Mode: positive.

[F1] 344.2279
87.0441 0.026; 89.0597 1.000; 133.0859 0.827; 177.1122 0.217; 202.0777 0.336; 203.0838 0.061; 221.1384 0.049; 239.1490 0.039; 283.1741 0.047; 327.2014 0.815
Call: heptaethylene glycol, OCCOCCOCCOCCOCCOCCOCCO; C14H30O8, [M+NH4]+. No standard was run. Confidence 0.94. Observed at 2.9 min.
Chance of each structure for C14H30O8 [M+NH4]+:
heptaethylene glycol, OCCOCCOCCOCCOCCOCCOCCO, p=0.94
not listed, p=0.06
Peak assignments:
327.2014 C14H31O8+ loss of NH3
283.1741 C12H27O7+ loss of C2H7NO
177.1122 C8H17O4+
133.0859 C6H13O3+
89.0597 C4H9O2+

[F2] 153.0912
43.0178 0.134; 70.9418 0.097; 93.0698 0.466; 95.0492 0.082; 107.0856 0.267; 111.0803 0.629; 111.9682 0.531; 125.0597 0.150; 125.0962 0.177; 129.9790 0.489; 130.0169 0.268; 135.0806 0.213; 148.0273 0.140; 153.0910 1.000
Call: Composition C9H13O2+; not identified further. Confidence 0.94. Observed at 3.7 min.
Peak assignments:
153.0910 precursor
135.0806 C9H11O+ loss of H2O
125.0962 C8H13O+ loss of CO
125.0597 C7H9O2+ loss of C2H4
111.0803 C7H11O+ loss of C2H2O
107.0856 C8H11+ loss of CH2O2
95.0492 C6H7O+ loss of C3H6O
93.0698 C7H9+ loss of C2H4O2
43.0178 C2H3O+

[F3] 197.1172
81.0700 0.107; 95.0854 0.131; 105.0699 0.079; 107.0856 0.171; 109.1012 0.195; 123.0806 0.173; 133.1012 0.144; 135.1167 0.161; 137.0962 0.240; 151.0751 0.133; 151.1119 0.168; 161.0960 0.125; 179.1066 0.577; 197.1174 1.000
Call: Formula C11H16O3, ion [M+H]+. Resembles Loliolide (CC1(C)CC(O)CC2(C)OC(=O)C=C12) but not peak for peak; possibly an isomer. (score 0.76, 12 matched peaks). Observed at 4.8 min.
Peak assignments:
197.1174 precursor
179.1066 C11H15O2+ loss of H2O
161.0960 C11H13O+ loss of 2 H2O
151.1119 C10H15O+ loss of CH2O2
151.0751 C9H11O2+ loss of C2H6O
137.0962 C9H13O+ loss of C2H4O2
135.1167 C10H15+ loss of CH2O3
133.1012 C10H13+ loss of CH2O2 + H2O
109.1012 C8H13+ loss of C3H4O3
107.0856 C8H11+ loss of C3H6O3
105.0699 C8H9+ loss of C3H8O3
95.0854 C7H11+
81.0700 C6H9+

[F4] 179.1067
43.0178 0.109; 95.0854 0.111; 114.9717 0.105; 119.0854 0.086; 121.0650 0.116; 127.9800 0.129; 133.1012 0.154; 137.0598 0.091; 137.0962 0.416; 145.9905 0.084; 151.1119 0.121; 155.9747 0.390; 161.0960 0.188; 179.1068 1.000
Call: Composition C11H15O2+; not identified further. Confidence 1.00. Observed at 4.9 min.
Peak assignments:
179.1068 precursor
161.0960 C11H13O+ loss of H2O
151.1119 C10H15O+ loss of CO
137.0962 C9H13O+ loss of C2H2O
137.0598 C8H9O2+ loss of C3H6
133.1012 C10H13+ loss of CH2O2
121.0650 C8H9O+ loss of C3H6O
119.0854 C9H11+ loss of C2H4O2
95.0854 C7H11+ loss of C4H4O2
43.0178 C2H3O+

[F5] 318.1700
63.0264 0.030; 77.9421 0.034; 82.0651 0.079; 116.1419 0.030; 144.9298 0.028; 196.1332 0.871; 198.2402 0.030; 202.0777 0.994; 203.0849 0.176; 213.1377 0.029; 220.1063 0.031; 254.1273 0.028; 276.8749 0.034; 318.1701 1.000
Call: Composition C18H24NO4+; not identified further. Likely class: Benzene and substituted derivatives. Confidence 0.95. Observed at 5.3 min.
Peak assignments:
318.1701 precursor
196.1332 C11H18NO2+
82.0651 C5H8N+

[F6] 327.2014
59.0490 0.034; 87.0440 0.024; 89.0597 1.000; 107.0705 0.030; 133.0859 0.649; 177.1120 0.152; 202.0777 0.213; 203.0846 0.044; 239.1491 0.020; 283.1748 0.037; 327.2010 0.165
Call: Composition C14H31O8+; not identified further. Confidence 1.00. Observed at 2.9 min.
Peak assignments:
327.2010 precursor
177.1120 C8H17O4+
133.0859 C6H13O3+
89.0597 C4H9O2+

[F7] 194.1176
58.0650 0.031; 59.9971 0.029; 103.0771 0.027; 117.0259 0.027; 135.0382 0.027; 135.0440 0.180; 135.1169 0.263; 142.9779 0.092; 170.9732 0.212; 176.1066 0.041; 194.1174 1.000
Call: Likely formula C11H15NO2 ([M+H]+, ion C11H16NO2+). Confidence 0.95. Observed at 4.9 min.
Chance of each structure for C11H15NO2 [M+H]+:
1,3-Benzodioxolylbutanamine, CCC(N)Cc1ccc2c(c1)OCO2, p=0.20
CNC(C)Cc1cccc(C(=O)O)c1 (in silico), p=0.03
not listed, p=0.77
Peak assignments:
194.1174 precursor
176.1066 C11H14NO+ loss of H2O
135.1169 C10H15+ loss of CHNO2
135.0440 C8H7O2+ loss of C3H9N
58.0650 C3H8N+

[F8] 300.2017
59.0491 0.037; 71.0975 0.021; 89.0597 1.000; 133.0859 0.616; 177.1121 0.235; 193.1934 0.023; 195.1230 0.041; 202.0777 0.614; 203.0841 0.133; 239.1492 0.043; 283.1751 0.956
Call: Hexaethylene glycol, OCCOCCOCCOCCOCCOCCO; C12H26O7, [M+NH4]+. No standard was run. Confidence 0.91. Observed at 2.6 min.
Chance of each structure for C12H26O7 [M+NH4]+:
Hexaethylene glycol, OCCOCCOCCOCCOCCOCCO, p=0.91
not listed, p=0.09
Peak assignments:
283.1751 C12H27O7+ loss of NH3
239.1492 C10H23O6+ loss of C2H7NO
195.1230 C8H19O5+
133.0859 C6H13O3+
89.0597 C4H9O2+

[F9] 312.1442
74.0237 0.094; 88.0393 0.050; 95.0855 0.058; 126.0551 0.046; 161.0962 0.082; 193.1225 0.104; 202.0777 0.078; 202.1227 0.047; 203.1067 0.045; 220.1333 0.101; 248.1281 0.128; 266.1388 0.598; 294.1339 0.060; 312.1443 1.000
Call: C15H21NO6, seen as [M+H]+. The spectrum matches 3-Pyrrolidineacetic acid, 2-carboxy-4-[(1Z,3E,5R)-5-carboxy-1-methyl-1,3-hexadien-1-yl]-, (2S,3S,4S)-, CC(=CC=CC(C)C(=O)O)C1CNC(C(=O)O)C1CC(=O)O (MSI level 2). No standard was run, so an isomer is possible. Observed at 3.1 min.
Peak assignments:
312.1443 precursor
294.1339 C15H20NO5+ loss of H2O
266.1388 C14H20NO4+ loss of CH2O2
248.1281 C14H18NO3+ loss of CH2O2 + H2O
220.1333 C13H18NO2+ loss of C2H4O4
203.1067 C13H15O2+
202.1227 C13H16NO+
193.1225 C12H17O2+
161.0962 C11H13O+
126.0551 C6H8NO2+
95.0855 C7H11+
88.0393 C3H6NO2+
74.0237 C2H4NO2+

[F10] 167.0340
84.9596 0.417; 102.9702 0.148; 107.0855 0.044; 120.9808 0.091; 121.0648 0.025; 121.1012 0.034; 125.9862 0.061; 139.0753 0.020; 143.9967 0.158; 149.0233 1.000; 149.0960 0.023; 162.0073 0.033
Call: Likely formula C8H6O4 ([M+H]+, ion C8H7O4+). Confidence 0.98. Observed at 3.2 min.
Chance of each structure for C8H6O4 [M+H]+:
Terephthalic acid, O=C(O)c1ccc(C(=O)O)cc1, p=0.08
Piperonylic Acid, O=C(O)c1ccc2c(c1)OCO2, p=0.03
not listed, p=0.89
Peak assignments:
149.0233 C8H5O3+ loss of H2O

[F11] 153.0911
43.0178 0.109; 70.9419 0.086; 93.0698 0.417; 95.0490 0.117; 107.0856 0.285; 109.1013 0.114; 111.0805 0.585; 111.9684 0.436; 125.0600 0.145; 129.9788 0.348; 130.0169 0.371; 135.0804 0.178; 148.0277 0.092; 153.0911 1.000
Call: Composition C9H13O2+; not identified further. Confidence 0.94. Observed at 4.9 min.
Peak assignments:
153.0911 precursor
135.0804 C9H11O+ loss of H2O
125.0600 C7H9O2+ loss of C2H4
111.0805 C7H11O+ loss of C2H2O
109.1013 C8H13+ loss of CO2
107.0856 C8H11+ loss of CH2O2
95.0490 C6H7O+ loss of C3H6O
93.0698 C7H9+ loss of C2H4O2
43.0178 C2H3O+

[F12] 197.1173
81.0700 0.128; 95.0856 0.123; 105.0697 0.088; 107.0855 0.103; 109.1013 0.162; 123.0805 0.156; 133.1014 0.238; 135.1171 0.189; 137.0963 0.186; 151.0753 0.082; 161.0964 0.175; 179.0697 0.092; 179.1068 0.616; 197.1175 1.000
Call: [M+H]+ of C11H16O3. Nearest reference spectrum Loliolide, C1(C)(C)CC(O)CC2(C)OC(=O)C=C12; the fit is partial, so an isomer is as likely. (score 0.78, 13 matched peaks). Observed at 3.6 min.
Peak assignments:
197.1175 precursor
179.1068 C11H15O2+ loss of H2O
161.0964 C11H13O+ loss of 2 H2O
151.0753 C9H11O2+ loss of C2H6O
137.0963 C9H13O+ loss of C2H4O2
135.1171 C10H15+ loss of CH2O3
133.1014 C10H13+ loss of CH2O2 + H2O
109.1013 C8H13+ loss of C3H4O3
107.0855 C8H11+ loss of C3H6O3
105.0697 C8H9+ loss of C3H8O3
95.0856 C7H11+
81.0700 C6H9+

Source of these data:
Acquired on: Orbitrap Exploris 480
Method: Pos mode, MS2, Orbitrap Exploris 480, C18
Run type: blank
Project: DOM Interlab Ring Trial LCMS - Lab 26
Keywords: LCMS, DOM, Algal, Interlab
